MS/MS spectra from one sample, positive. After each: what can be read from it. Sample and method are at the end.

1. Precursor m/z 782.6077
Low, ≤ 5 %	95.0851; 111.0140; 307.3026; 466.1671; 492.9853; 583.3587
Mid, 5–20 %	392.2924 [C20H43NO4P+]
Top, > 50 %	391.3211 [C25H43O3+]
-> Ion formula C45H85NO7P+; adduct and structure open. Class: Glycerophospholipids. Confidence 0.99.

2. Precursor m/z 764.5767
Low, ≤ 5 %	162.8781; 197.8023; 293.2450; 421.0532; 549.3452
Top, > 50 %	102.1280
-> Not annotated.

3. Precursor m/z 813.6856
Low, ≤ 5 %	192.9471; 286.0124; 633.6378; 688.1107
Top, > 50 %	184.0736 [C5H15NO4P+]
-> [M+H]+ of SM 42:2;O2, C47H93N2O6P (rule-based lipid annotation).

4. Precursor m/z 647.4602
Low, ≤ 5 %	57.0703 [C4H9+]; 291.1156 [C16H20O3P+]; 347.1772 [C20H28O3P+]; 385.2298; 591.3967 [C38H56O3P+ (C4H8 lost)]
Mid, 5–20 %	441.2916
Top, > 50 %	647.4590 [C42H64O3P+ precursor]
-> Ion C42H64O3P+, likely [M+H]+ of C42H63O3P; structure open. Class: Benzene and substituted derivatives. Confidence 0.96.
Structure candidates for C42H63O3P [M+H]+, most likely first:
- Irgafos 168, CC(C)(C)c1ccc(OP(Oc2ccc(C(C)(C)C)cc2C(C)(C)C)Oc2ccc(C(C)(C)C)cc2C(C)(C)C)c(C(C)(C)C)c1, p=0.44
- tris(3,5-ditert-butylphenyl) phosphite, CC(C)(C)c1cc(OP(Oc2cc(C(C)(C)C)cc(C(C)(C)C)c2)Oc2cc(C(C)(C)C)cc(C(C)(C)C)c2)cc(C(C)(C)C)c1, p=0.03
- none of these, p=0.53

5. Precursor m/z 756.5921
Mid, 5–20 %	57.0701 [C4H9+]; 71.0858 [C5H11+]; 72.9980; 85.1014 [C6H13+]; 115.9092; 124.8503; 226.7503; 390.2762 [C20H41NO4P+]; 439.9077; 541.3372
High, 20–50 %	339.2886 [C21H39O3+]
Top, > 50 %	367.3205 [C23H43O3+]; 615.5696 [C41H75O3+]
-> Ion C43H83NO7P+, likely [M+H]+ of C43H82NO7P; structure open. Class: Glycerophospholipids. Confidence 0.95.

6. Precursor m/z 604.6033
Low, ≤ 5 %	112.1391; 126.0348
Mid, 5–20 %	95.0859 [C7H11+]; 187.9286; 496.6809; 591.5563
High, 20–50 %	364.3572 [C24H46NO+]
Top, > 50 %	586.5930 [C40H76NO+ (H2O lost)]; 604.6035 [C40H78NO2+ precursor]
-> Ion formula C40H78NO2+; adduct and structure open. Confidence 0.99.

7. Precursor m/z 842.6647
Low, ≤ 5 %	193.9169; 253.1723; 616.9455; 691.4940; 715.6490; 805.7443; 842.6618 [C48H93NO8P+ precursor]
Top, > 50 %	184.0735 [C5H15NO4P+]
-> Level 3: PC 40:2 | C48H92NO8P | [M+H]+.

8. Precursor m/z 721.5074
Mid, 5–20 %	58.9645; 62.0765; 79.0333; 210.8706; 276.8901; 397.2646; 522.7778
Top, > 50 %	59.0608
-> No annotation.

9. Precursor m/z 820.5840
Mid, 5–20 %	57.0503; 62.9384; 75.8987; 94.9956; 103.8825; 150.1597; 194.9996; 280.7008; 394.4407 [C27H56N+]; 423.0025; 460.2938; 514.6099; 820.5842 [C45H84NNaO8P+ precursor]
High, 20–50 %	777.5340
Top, > 50 %	164.0086 [C2H8NNaO4P+]; 679.5586
-> [M+Na]+ of PE 40:3, C45H84NO8P. This ion alone may not settle the call. Confidence 0.92.

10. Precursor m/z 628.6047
Low, ≤ 5 %	383.3116
Mid, 5–20 %	250.2534 [C17H32N+]; 264.2693 [C18H34N+]; 280.2632 [C18H34NO+]; 628.5974 [C42H78NO2+ precursor]
Top, > 50 %	262.2531 [C18H32N+]
-> Ion formula C42H78NO2+; adduct and structure open. Confidence 1.00.

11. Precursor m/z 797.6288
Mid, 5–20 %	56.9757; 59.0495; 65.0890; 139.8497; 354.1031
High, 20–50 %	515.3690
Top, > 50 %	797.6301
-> Not annotated.

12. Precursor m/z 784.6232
Low, ≤ 5 %	107.9198; 222.1840; 258.9957
Mid, 5–20 %	81.0702 [C6H9+]; 226.7692; 380.6950
High, 20–50 %	392.2922 [C20H43NO4P+]
Top, > 50 %	393.3362 [C25H45O3+]
-> Ion formula C45H87NO7P+; adduct and structure open. Confidence 1.00.

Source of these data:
Organism or sample type: Homo sapiens
MS platform: Thermo Q Exactive Orbitrap
Material: prostate cancer cells
Strain: 22Rv1
Extract: butanol-methanol 1:1
Genotype: THEM6 knockout 2 (CRISPR)
This injection: condition: 22rv1_T6_KO2; chromatography: Reversed phase; Acquity CSH C18 (100 x 2.1mm, 1.7um)
Dataset: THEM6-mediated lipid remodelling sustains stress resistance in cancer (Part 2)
